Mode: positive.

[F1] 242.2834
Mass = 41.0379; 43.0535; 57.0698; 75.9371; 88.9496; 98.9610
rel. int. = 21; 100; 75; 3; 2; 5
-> The ion is C16H36N+. Likely class: Organonitrogen compounds. Retention 5.7 min.
Assigned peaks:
  m/z 41.0379 C3H5+
  m/z 43.0535 C3H7+
  m/z 57.0698 C4H9+

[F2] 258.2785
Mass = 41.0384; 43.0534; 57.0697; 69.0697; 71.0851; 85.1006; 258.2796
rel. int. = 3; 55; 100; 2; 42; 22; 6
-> The ion is C16H36NO+. Retention 5.7 min.
Assigned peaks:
  m/z 43.0534 C3H7+
  m/z 57.0697 C4H9+
  m/z 71.0851 C5H11+
  m/z 85.1006 C6H13+
  m/z 258.2796 precursor

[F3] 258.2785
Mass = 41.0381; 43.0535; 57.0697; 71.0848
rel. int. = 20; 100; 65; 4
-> The ion is C16H36NO+. Retention 5.7 min.
Assigned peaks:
  m/z 41.0381 C3H5+
  m/z 43.0535 C3H7+
  m/z 57.0697 C4H9+
  m/z 71.0848 C5H11+

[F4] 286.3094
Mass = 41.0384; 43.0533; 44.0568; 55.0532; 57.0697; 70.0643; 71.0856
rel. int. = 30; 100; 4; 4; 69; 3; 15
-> The ion is C18H40NO+. Retention 5.7 min.
Assigned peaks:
  m/z 41.0384 C3H5+
  m/z 43.0533 C3H7+
  m/z 57.0697 C4H9+
  m/z 71.0856 C5H11+

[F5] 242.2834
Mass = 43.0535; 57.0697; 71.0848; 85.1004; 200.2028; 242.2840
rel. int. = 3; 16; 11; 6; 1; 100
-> The ion is C16H36N+. Likely class: Organonitrogen compounds. Retention 5.7 min.
Assigned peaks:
  m/z 43.0535 C3H7+
  m/z 57.0697 C4H9+
  m/z 71.0848 C5H11+
  m/z 85.1004 C6H13+
  m/z 242.2840 precursor

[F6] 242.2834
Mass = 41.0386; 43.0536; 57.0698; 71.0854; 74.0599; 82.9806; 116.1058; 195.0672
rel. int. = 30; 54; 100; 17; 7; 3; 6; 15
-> The ion is C16H36N+. Retention 5.7 min.
Assigned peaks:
  m/z 41.0386 C3H5+
  m/z 43.0536 C3H7+
  m/z 57.0698 C4H9+
  m/z 71.0854 C5H11+

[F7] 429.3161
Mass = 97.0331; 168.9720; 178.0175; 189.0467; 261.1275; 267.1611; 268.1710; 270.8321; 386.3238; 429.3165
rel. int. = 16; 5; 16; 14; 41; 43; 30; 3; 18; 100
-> Not annotated. Retention 5.7 min.

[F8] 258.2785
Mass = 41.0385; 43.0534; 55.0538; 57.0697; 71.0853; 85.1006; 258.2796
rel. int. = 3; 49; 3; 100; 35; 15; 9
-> The ion is C16H36NO+. Retention 5.7 min.
Assigned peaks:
  m/z 43.0534 C3H7+
  m/z 57.0697 C4H9+
  m/z 71.0853 C5H11+
  m/z 85.1006 C6H13+
  m/z 258.2796 precursor

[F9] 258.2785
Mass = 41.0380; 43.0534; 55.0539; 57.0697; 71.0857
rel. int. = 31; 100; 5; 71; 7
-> The ion is C16H36NO+. Retention 5.7 min.
Assigned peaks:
  m/z 41.0380 C3H5+
  m/z 43.0534 C3H7+
  m/z 55.0539 C4H7+
  m/z 57.0697 C4H9+
  m/z 71.0857 C5H11+

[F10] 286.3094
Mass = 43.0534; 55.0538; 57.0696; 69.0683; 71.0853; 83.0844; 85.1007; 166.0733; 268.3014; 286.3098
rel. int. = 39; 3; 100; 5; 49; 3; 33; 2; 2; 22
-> The ion is C18H40NO+. Retention 5.7 min.
Assigned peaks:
  m/z 43.0534 C3H7+
  m/z 57.0696 C4H9+
  m/z 71.0853 C5H11+
  m/z 85.1007 C6H13+
  m/z 286.3098 precursor

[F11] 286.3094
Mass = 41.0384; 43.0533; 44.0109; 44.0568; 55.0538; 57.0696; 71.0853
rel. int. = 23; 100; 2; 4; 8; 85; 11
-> The ion is C18H40NO+. Retention 5.7 min.
Assigned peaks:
  m/z 41.0384 C3H5+
  m/z 43.0533 C3H7+
  m/z 55.0538 C4H7+
  m/z 57.0696 C4H9+
  m/z 71.0853 C5H11+

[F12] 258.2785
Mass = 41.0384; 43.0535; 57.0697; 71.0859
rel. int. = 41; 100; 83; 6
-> The ion is C16H36NO+. Retention 5.8 min.
Assigned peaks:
  m/z 41.0384 C3H5+
  m/z 43.0535 C3H7+
  m/z 57.0697 C4H9+
  m/z 71.0859 C5H11+

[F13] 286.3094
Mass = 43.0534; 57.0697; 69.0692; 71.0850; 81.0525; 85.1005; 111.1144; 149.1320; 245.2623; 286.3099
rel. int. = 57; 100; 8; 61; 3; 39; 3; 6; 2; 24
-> The ion is C18H40NO+. Retention 5.8 min.
Assigned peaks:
  m/z 43.0534 C3H7+
  m/z 57.0697 C4H9+
  m/z 69.0692 C5H9+
  m/z 71.0850 C5H11+
  m/z 85.1005 C6H13+
  m/z 286.3099 precursor

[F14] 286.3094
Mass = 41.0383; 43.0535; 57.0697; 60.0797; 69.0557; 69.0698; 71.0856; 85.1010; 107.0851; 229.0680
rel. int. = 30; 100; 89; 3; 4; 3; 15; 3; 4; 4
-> The ion is C18H40NO+. Retention 5.8 min.
Assigned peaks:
  m/z 41.0383 C3H5+
  m/z 43.0535 C3H7+
  m/z 57.0697 C4H9+
  m/z 71.0856 C5H11+

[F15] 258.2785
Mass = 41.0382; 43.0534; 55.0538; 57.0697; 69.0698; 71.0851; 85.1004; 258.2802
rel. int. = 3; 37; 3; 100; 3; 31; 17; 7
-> The ion is C16H36NO+. Retention 5.8 min.
Assigned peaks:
  m/z 43.0534 C3H7+
  m/z 57.0697 C4H9+
  m/z 71.0851 C5H11+
  m/z 85.1004 C6H13+
  m/z 258.2802 precursor

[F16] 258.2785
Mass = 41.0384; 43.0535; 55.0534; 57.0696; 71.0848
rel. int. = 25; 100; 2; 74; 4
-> The ion is C16H36NO+. Retention 5.8 min.
Assigned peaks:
  m/z 41.0384 C3H5+
  m/z 43.0535 C3H7+
  m/z 57.0696 C4H9+
  m/z 71.0848 C5H11+

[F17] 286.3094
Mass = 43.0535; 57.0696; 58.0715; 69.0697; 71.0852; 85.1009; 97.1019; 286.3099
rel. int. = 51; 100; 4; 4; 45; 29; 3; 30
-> The ion is C18H40NO+. Retention 5.8 min.
Assigned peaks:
  m/z 43.0535 C3H7+
  m/z 57.0696 C4H9+
  m/z 69.0697 C5H9+
  m/z 71.0852 C5H11+
  m/z 85.1009 C6H13+
  m/z 286.3099 precursor

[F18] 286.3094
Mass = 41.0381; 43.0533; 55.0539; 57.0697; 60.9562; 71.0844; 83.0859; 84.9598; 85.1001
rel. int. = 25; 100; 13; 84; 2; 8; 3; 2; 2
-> The ion is C18H40NO+. Retention 5.8 min.
Assigned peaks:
  m/z 41.0381 C3H5+
  m/z 43.0533 C3H7+
  m/z 55.0539 C4H7+
  m/z 57.0697 C4H9+
  m/z 71.0844 C5H11+

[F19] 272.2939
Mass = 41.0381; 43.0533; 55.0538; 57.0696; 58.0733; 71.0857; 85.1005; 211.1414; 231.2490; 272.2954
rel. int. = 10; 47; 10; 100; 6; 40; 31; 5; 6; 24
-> The ion is C17H38NO+. Retention 5.8 min.
Assigned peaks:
  m/z 41.0381 C3H5+
  m/z 43.0533 C3H7+
  m/z 55.0538 C4H7+
  m/z 57.0696 C4H9+
  m/z 71.0857 C5H11+
  m/z 85.1005 C6H13+
  m/z 272.2954 precursor

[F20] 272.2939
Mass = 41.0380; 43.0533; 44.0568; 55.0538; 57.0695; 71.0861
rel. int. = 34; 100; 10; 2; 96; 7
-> The ion is C17H38NO+. Retention 5.8 min.
Assigned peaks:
  m/z 41.0380 C3H5+
  m/z 43.0533 C3H7+
  m/z 57.0695 C4H9+
  m/z 71.0861 C5H11+

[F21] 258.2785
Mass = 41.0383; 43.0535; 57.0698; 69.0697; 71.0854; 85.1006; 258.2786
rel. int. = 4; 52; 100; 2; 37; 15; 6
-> The ion is C16H36NO+. Retention 5.8 min.
Assigned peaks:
  m/z 41.0383 C3H5+
  m/z 43.0535 C3H7+
  m/z 57.0698 C4H9+
  m/z 71.0854 C5H11+
  m/z 85.1006 C6H13+
  m/z 258.2786 precursor

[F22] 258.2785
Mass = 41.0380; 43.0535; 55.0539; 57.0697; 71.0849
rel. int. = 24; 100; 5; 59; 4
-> The ion is C16H36NO+. Retention 5.8 min.
Assigned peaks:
  m/z 41.0380 C3H5+
  m/z 43.0535 C3H7+
  m/z 55.0539 C4H7+
  m/z 57.0697 C4H9+

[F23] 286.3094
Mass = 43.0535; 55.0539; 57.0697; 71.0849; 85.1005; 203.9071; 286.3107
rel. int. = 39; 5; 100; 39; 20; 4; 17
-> The ion is C18H40NO+. Retention 5.8 min.
Assigned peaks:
  m/z 43.0535 C3H7+
  m/z 55.0539 C4H7+
  m/z 57.0697 C4H9+
  m/z 71.0849 C5H11+
  m/z 85.1005 C6H13+
  m/z 286.3107 precursor

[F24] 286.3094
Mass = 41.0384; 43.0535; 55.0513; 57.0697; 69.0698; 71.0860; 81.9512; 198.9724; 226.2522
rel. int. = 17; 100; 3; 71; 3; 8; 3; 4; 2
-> The ion is C18H40NO+. Retention 5.8 min.
Assigned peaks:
  m/z 41.0384 C3H5+
  m/z 43.0535 C3H7+
  m/z 57.0697 C4H9+
  m/z 71.0860 C5H11+

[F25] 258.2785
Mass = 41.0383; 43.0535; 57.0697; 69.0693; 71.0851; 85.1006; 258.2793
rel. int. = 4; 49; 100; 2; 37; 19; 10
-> The ion is C16H36NO+. Retention 5.8 min.
Assigned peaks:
  m/z 41.0383 C3H5+
  m/z 43.0535 C3H7+
  m/z 57.0697 C4H9+
  m/z 71.0851 C5H11+
  m/z 85.1006 C6H13+
  m/z 258.2793 precursor

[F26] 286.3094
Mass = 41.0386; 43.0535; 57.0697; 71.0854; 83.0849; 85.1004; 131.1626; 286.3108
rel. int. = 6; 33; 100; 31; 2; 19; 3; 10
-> The ion is C18H40NO+. Retention 5.8 min.
Assigned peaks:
  m/z 41.0386 C3H5+
  m/z 43.0535 C3H7+
  m/z 57.0697 C4H9+
  m/z 71.0854 C5H11+
  m/z 85.1004 C6H13+
  m/z 286.3108 precursor

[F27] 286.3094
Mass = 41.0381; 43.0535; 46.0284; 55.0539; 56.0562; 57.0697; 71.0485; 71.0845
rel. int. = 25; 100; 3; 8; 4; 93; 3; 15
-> The ion is C18H40NO+. Retention 5.8 min.
Assigned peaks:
  m/z 41.0381 C3H5+
  m/z 43.0535 C3H7+
  m/z 55.0539 C4H7+
  m/z 57.0697 C4H9+
  m/z 71.0845 C5H11+

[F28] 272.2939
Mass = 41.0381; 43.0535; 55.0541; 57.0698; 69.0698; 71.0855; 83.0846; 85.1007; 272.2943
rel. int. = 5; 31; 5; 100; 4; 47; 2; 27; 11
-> The ion is C17H38NO+. Retention 5.8 min.
Assigned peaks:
  m/z 41.0381 C3H5+
  m/z 43.0535 C3H7+
  m/z 55.0541 C4H7+
  m/z 57.0698 C4H9+
  m/z 69.0698 C5H9+
  m/z 71.0855 C5H11+
  m/z 85.1007 C6H13+
  m/z 272.2943 precursor

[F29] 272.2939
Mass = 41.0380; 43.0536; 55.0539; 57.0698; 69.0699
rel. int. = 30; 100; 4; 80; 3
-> The ion is C17H38NO+. Retention 5.8 min.
Assigned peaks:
  m/z 41.0380 C3H5+
  m/z 43.0536 C3H7+
  m/z 57.0698 C4H9+

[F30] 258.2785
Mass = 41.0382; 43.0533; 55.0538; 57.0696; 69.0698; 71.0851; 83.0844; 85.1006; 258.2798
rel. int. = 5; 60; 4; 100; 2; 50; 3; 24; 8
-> The ion is C16H36NO+. Retention 5.9 min.
Assigned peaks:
  m/z 41.0382 C3H5+
  m/z 43.0533 C3H7+
  m/z 57.0696 C4H9+
  m/z 71.0851 C5H11+
  m/z 85.1006 C6H13+
  m/z 258.2798 precursor

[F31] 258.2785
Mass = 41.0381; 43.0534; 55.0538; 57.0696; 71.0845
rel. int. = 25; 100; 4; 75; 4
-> The ion is C16H36NO+. Retention 5.9 min.
Assigned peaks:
  m/z 41.0381 C3H5+
  m/z 43.0534 C3H7+
  m/z 57.0696 C4H9+
  m/z 71.0845 C5H11+

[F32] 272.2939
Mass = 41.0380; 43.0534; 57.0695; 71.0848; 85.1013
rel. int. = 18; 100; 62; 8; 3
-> The ion is C17H38NO+. Retention 5.9 min.
Assigned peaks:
  m/z 41.0380 C3H5+
  m/z 43.0534 C3H7+
  m/z 57.0695 C4H9+
  m/z 71.0848 C5H11+

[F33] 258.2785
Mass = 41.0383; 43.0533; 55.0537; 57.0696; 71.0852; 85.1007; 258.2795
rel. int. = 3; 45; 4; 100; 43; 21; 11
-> The ion is C16H36NO+. Retention 5.9 min.
Assigned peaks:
  m/z 43.0533 C3H7+
  m/z 57.0696 C4H9+
  m/z 71.0852 C5H11+
  m/z 85.1007 C6H13+
  m/z 258.2795 precursor

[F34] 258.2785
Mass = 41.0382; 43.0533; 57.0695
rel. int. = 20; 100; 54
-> The ion is C16H36NO+. Retention 5.9 min.
Assigned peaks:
  m/z 41.0382 C3H5+
  m/z 43.0533 C3H7+
  m/z 57.0695 C4H9+

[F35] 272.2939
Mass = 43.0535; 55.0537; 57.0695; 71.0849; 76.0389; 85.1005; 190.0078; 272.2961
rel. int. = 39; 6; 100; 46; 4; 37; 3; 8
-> The ion is C17H38NO+. Retention 5.9 min.
Assigned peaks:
  m/z 43.0535 C3H7+
  m/z 55.0537 C4H7+
  m/z 57.0695 C4H9+
  m/z 71.0849 C5H11+
  m/z 85.1005 C6H13+
  m/z 272.2961 precursor

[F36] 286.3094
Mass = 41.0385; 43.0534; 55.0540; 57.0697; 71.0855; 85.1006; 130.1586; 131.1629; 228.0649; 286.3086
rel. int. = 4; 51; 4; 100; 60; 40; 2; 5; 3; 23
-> The ion is C18H40NO+. Retention 5.9 min.
Assigned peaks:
  m/z 43.0534 C3H7+
  m/z 57.0697 C4H9+
  m/z 71.0855 C5H11+
  m/z 85.1006 C6H13+
  m/z 286.3086 precursor

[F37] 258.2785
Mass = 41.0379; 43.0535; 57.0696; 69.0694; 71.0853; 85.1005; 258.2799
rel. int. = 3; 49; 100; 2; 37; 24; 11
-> The ion is C16H36NO+. Retention 5.9 min.
Assigned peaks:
  m/z 43.0535 C3H7+
  m/z 57.0696 C4H9+
  m/z 71.0853 C5H11+
  m/z 85.1005 C6H13+
  m/z 258.2799 precursor

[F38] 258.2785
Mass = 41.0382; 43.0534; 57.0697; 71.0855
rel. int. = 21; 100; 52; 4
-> The ion is C16H36NO+. Retention 5.9 min.
Assigned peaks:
  m/z 41.0382 C3H5+
  m/z 43.0534 C3H7+
  m/z 57.0697 C4H9+

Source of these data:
Species: Phaeobacter piscinae
Acquired on: 6540 Q-TOF LC/MS
Time: 72 h
Genotype: wild type
Strain: S26
Genome: PRJNA266107
Data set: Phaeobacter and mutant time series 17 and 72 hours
